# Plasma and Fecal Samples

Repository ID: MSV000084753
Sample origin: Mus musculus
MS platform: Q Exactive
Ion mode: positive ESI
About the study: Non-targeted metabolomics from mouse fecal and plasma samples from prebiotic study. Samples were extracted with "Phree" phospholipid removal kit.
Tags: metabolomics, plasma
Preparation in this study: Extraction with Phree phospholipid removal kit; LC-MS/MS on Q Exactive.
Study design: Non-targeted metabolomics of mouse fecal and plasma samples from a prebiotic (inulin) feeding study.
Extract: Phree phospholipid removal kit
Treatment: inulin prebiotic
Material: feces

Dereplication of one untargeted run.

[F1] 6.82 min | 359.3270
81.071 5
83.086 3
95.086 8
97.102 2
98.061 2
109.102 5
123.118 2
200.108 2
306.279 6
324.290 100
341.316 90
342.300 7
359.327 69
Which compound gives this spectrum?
Ion C20H43N2O3+, likely [M+H]+ of C20H42N2O3; structure open.
Assigned peaks: 81.071 C6H9+ | 95.086 C7H11+ | 109.102 C8H13+ | 306.279 C20H36NO+ (2 H2O + NH3 lost) | 324.290 C20H38NO2+ (H2O + NH3 lost) | 341.316 C20H41N2O2+ (H2O lost) | 342.300 C20H40NO3+ (NH3 lost) | 359.327 precursor
Possible structures for C20H42N2O3 [M+H]+ (probability): NCCCCNC(=O)CCCCCCCCC(O)CCCCCCO (in silico), p=0.08 | NCCCCNC(=O)CCCCCCCC(O)CCCCCCCO (in silico), p=0.07 | something else, p=0.85

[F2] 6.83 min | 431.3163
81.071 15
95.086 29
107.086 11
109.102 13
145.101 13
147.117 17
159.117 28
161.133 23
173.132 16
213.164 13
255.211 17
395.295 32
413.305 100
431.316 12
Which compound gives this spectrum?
Composition C27H43O4+; not identified further.
Assigned peaks: 81.071 C6H9+ | 95.086 C7H11+ | 107.086 C8H11+ | 109.102 C8H13+ | 145.101 C11H13+ | 147.117 C11H15+ | 159.117 C12H15+ | 161.133 C12H17+ | 173.132 C13H17+ | 213.164 C16H21+ | 255.211 C19H27+ | 395.295 C27H39O2+ (2 H2O lost) | 413.305 C27H41O3+ (H2O lost) | 431.316 precursor

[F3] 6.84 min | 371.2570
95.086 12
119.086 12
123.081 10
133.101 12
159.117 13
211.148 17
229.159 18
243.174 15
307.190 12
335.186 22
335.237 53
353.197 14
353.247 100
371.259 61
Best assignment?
Composition C24H35O3+; not identified further. Likely class: Steroids and steroid derivatives.
Assigned peaks: 95.086 C7H11+ | 119.086 C9H11+ | 123.081 C8H11O+ | 133.101 C10H13+ | 159.117 C12H15+ | 211.148 C16H19+ | 229.159 C16H21O+ | 243.174 C17H23O+ | 335.237 C24H31O+ (2 H2O lost) | 353.247 C24H33O2+ (H2O lost) | 371.259 precursor

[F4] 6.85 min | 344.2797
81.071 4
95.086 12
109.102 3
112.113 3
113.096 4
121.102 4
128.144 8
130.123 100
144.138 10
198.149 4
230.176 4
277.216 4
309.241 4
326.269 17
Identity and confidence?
Composition C19H38NO4+; not identified further.
Assigned peaks: 95.086 C7H11+ | 128.144 C8H18N+ | 130.123 C7H16NO+ | 144.138 C8H18NO+ | 326.269 C19H36NO3+ (H2O lost)

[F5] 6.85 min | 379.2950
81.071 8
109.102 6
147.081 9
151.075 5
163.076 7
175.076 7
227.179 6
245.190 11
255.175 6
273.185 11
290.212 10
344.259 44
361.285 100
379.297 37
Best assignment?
Ion C22H39N2O3+, likely [M+H]+ of C22H38N2O3; structure open.
Assigned peaks: 81.071 C6H9+ | 109.102 C8H13+ | 147.081 C10H11O+ | 151.075 C9H11O2+ | 163.076 C10H11O2+ | 175.076 C11H11O2+ | 245.190 C17H25O+ | 290.212 C18H28NO2+ (C4H11NO lost) | 344.259 C22H34NO2+ (H2O + NH3 lost) | 361.285 C22H37N2O2+ (H2O lost) | 379.297 precursor

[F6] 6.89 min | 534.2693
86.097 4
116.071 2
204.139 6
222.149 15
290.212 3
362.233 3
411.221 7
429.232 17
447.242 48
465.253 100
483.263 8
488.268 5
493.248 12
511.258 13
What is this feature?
Not annotated.

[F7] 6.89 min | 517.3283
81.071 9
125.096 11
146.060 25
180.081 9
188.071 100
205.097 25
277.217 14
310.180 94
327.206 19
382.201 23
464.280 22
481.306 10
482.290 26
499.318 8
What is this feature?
Composition C29H45N2O6+; not identified further.
Assigned peaks: 81.071 C6H9+ | 125.096 C8H13O+ | 146.060 C9H8NO+ | 180.081 C13H10N+ | 188.071 C11H10NO2+ | 205.097 C11H13N2O2+ | 277.217 C18H29O2+ | 310.180 C20H24NO2+ | 327.206 C20H27N2O2+ | 464.280 C29H38NO4+ (2 H2O + NH3 lost) | 481.306 C29H41N2O4+ (2 H2O lost) | 482.290 C29H40NO5+ (H2O + NH3 lost) | 499.318 C29H43N2O5+ (H2O lost)

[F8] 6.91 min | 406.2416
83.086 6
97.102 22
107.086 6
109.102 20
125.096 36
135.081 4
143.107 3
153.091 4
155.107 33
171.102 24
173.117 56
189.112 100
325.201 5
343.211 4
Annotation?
Ion C19H36NO8+, likely [M+NH4]+ of C19H32O8; structure open.
Assigned peaks: 83.086 C6H11+ | 97.102 C7H13+ | 107.086 C8H11+ | 109.102 C8H13+ | 125.096 C8H13O+ | 135.081 C9H11O+ | 153.091 C9H13O2+ | 155.107 C9H15O2+ | 171.102 C9H15O3+ | 173.117 C9H17O3+ | 189.112 C9H17O4+ | 325.201 C18H29O5+ (CH7NO3 lost)
Possible structures for C19H32O8 [M+NH4]+ (probability): 9-(8-carboxyoctanoyloxymethoxy)-9-oxononanoic acid, O=C(O)CCCCCCCC(=O)OCOC(=O)CCCCCCCC(=O)O, p=0.20 | O=C(O)CCCCCCCC(=O)OC(CCCCCCCC(=O)O)C(=O)O (in silico), p=0.03 | something else, p=0.77

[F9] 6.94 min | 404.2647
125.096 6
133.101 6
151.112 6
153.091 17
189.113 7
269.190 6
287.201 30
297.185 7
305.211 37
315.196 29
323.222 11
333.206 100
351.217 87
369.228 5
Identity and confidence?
Ion C20H38NO7+, likely [M+NH4]+ of C20H34O7; structure open.
Assigned peaks: 125.096 C8H13O+ | 133.101 C10H13+ | 151.112 C10H15O+ | 153.091 C9H13O2+ | 189.113 C9H17O4+ | 269.190 C19H25O+ | 287.201 C19H27O2+ | 305.211 C19H29O3+ (CH9NO4 lost) | 315.196 C20H27O3+ (H11NO4 lost) | 323.222 C19H31O4+ (CH7NO3 lost) | 333.206 C20H29O4+ (H9NO3 lost) | 351.217 C20H31O5+ (2 H2O + NH3 lost) | 369.228 C20H33O6+ (H2O + NH3 lost)

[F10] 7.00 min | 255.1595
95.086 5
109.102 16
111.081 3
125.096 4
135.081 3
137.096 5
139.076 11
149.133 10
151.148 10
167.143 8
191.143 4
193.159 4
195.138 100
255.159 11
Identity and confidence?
Composition C14H23O4+; not identified further.
Assigned peaks: 95.086 C7H11+ | 109.102 C8H13+ | 137.096 C9H13O+ | 139.076 C8H11O2+ | 149.133 C11H17+ | 151.148 C11H19+ | 167.143 C11H19O+ (C3H4O3 lost) | 191.143 C13H19O+ (CH2O2 + H2O lost) | 195.138 C12H19O2+ (C2H4O2 lost) | 255.159 precursor

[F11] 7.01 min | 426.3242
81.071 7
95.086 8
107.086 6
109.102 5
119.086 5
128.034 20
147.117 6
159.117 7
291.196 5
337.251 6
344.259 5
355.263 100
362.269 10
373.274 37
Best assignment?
Level 3: C24H40O5 | [M+NH4]+ | cholic acid or isomer | CC(CCC(=O)O)C1CCC2C3C(O)CC4CC(O)CCC4(C)C3CC(O)C12C.
Assigned peaks: 81.071 C6H9+ | 95.086 C7H11+ | 107.086 C8H11+ | 109.102 C8H13+ | 119.086 C9H11+ | 147.117 C11H15+ | 159.117 C12H15+ | 355.263 C24H35O2+ (H9NO3 lost) | 373.274 C24H37O3+ (2 H2O + NH3 lost)

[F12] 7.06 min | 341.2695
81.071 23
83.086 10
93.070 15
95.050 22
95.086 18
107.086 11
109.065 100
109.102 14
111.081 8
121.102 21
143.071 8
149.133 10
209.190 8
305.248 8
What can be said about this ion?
Composition C20H37O4+; not identified further.
Assigned peaks: 81.071 C6H9+ | 83.086 C6H11+ | 93.070 C7H9+ | 95.050 C6H7O+ | 95.086 C7H11+ | 107.086 C8H11+ | 109.065 C7H9O+ | 109.102 C8H13+ | 111.081 C7H11O+ | 121.102 C9H13+ | 143.071 C7H11O3+ | 149.133 C11H17+ | 209.190 C14H25O+ | 305.248 C20H33O2+ (2 H2O lost)

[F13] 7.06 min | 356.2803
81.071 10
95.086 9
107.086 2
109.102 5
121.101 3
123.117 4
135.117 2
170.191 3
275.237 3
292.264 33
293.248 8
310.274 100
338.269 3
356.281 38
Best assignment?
Ion C20H38NO4+, likely [M+H]+ of C20H37NO4; structure open.
Assigned peaks: 81.071 C6H9+ | 95.086 C7H11+ | 109.102 C8H13+ | 292.264 C19H34NO+ (CH2O2 + H2O lost) | 293.248 C19H33O2+ (CH5NO2 lost) | 310.274 C19H36NO2+ (CH2O2 lost) | 356.281 precursor
Possible structures for C20H37NO4 [M+H]+ (probability): NC(CCCCCCCCC=CCCCCCCCC(=O)O)C(=O)O (in silico), p=0.15 | 18-(carboxymethylamino)octadec-9-enoic acid, O=C(O)CCCCCCCC=CCCCCCCCCNCC(=O)O, p=0.11 | something else, p=0.74

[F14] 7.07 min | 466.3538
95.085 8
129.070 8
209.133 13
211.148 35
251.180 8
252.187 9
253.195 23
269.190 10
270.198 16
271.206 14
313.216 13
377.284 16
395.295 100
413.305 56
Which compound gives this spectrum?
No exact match. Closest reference: trihydroxycholestanoic acid, CC(CCCC(C)C1CCC2C3C(O)CC4CC(O)CCC4(C)C3CC(O)C12C)C(=O)O ([M+NH4]+ 468.3684), shifted by -2.0157 (-H2). So [M+NH4]+ of C27H44O5. Suggests two fewer hydrogens (one more ring or double bond). The link is tentative.
Assigned peaks: 95.085 C7H11+ | 129.070 C10H9+ | 211.148 C16H19+ | 251.180 C19H23+ | 253.195 C19H25+ | 377.284 C27H37O+ (H11NO4 lost) | 395.295 C27H39O2+ (H9NO3 lost) | 413.305 C27H41O3+ (2 H2O + NH3 lost)

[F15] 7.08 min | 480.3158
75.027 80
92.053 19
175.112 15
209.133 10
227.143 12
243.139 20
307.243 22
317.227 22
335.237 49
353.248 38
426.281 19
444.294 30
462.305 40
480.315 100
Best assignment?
Ion C27H46NO4S+, likely [M+H]+ of C27H45NO4S; structure open.
Assigned peaks: 75.027 C3H7S+ | 92.053 C3H10NS+ | 175.112 C12H15O+ | 209.133 C16H17+ | 227.143 C16H19O+ | 243.139 C16H19O2+ | 317.227 C24H29+ | 335.237 C24H31O+ | 353.248 C24H33O2+ | 426.281 C27H40NOS+ (3 H2O lost) | 444.294 C27H42NO2S+ (2 H2O lost) | 462.305 C27H44NO3S+ (H2O lost) | 480.315 precursor
Possible structures for C27H45NO4S [M+H]+ (probability): CSCCNC(=O)CCC(C)C1CCC2C3C(O)CC4CC(O)CCC4(C)C3CC(=O)C12C (in silico), p=0.14 | something else, p=0.86

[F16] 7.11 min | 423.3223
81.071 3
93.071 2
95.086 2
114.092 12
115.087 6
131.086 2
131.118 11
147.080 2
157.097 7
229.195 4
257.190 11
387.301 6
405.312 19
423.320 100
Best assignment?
Ion C24H43N2O4+, likely [M+H]+ of C24H42N2O4; structure open.
Assigned peaks: 81.071 C6H9+ | 93.071 C7H9+ | 95.086 C7H11+ | 114.092 C6H12NO+ | 115.087 C5H11N2O+ | 131.086 C10H11+ | 131.118 C6H15N2O+ | 147.080 C10H11O+ | 157.097 C7H13N2O2+ | 229.195 C17H25+ | 387.301 C24H39N2O2+ (2 H2O lost) | 405.312 C24H41N2O3+ (H2O lost) | 423.320 precursor

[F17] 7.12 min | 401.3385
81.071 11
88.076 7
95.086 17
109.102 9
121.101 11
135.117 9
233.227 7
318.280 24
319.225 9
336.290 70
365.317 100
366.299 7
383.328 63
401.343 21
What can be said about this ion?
Composition C22H45N2O4+; not identified further.
Assigned peaks: 81.071 C6H9+ | 88.076 C4H10NO+ | 95.086 C7H11+ | 109.102 C8H13+ | 121.101 C9H13+ | 135.117 C10H15+ | 318.280 C21H36NO+ (CH9NO3 lost) | 336.290 C21H38NO2+ (CH7NO2 lost) | 365.317 C22H41N2O2+ (2 H2O lost) | 366.299 C22H40NO3+ (H2O + NH3 lost) | 383.328 C22H43N2O3+ (H2O lost) | 401.343 precursor

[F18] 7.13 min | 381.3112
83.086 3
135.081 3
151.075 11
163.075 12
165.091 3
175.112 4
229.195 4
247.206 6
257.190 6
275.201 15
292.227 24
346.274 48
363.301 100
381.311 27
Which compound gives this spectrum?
Composition C22H41N2O3+; not identified further.
Assigned peaks: 151.075 C9H11O2+ | 163.075 C10H11O2+ | 175.112 C12H15O+ | 247.206 C17H27O+ | 292.227 C18H30NO2+ (C4H11NO lost) | 346.274 C22H36NO2+ (H2O + NH3 lost) | 363.301 C22H39N2O2+ (H2O lost) | 381.311 precursor

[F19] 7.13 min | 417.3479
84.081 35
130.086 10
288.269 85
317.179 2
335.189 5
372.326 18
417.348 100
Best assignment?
Ion C26H45N2O2+; neutral C26H44N2O2, RDBE 6; structure open.
Assigned peaks: 84.081 C5H10N+ | 130.086 C6H12NO2+ | 288.269 C20H34N+ | 372.326 C25H42NO+ (CH3NO lost) | 417.348 precursor

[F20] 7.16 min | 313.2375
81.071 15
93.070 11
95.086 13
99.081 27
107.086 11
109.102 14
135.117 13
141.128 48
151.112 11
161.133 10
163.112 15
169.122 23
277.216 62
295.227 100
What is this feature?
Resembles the [M+H]+ spectrum of FA 18:2;O (m/z 297.2424); the precursor differs by +O. That gives C18H32O4 ([M+H]+). Reads as an extra oxygen (hydroxylated or oxidized form). The link is tentative.
Assigned peaks: 81.071 C6H9+ | 93.070 C7H9+ | 95.086 C7H11+ | 99.081 C6H11O+ | 107.086 C8H11+ | 109.102 C8H13+ | 135.117 C10H15+ | 151.112 C10H15O+ | 161.133 C12H17+ | 163.112 C11H15O+ | 169.122 C10H17O2+ | 277.216 C18H29O2+ (2 H2O lost) | 295.227 C18H31O3+ (H2O lost)
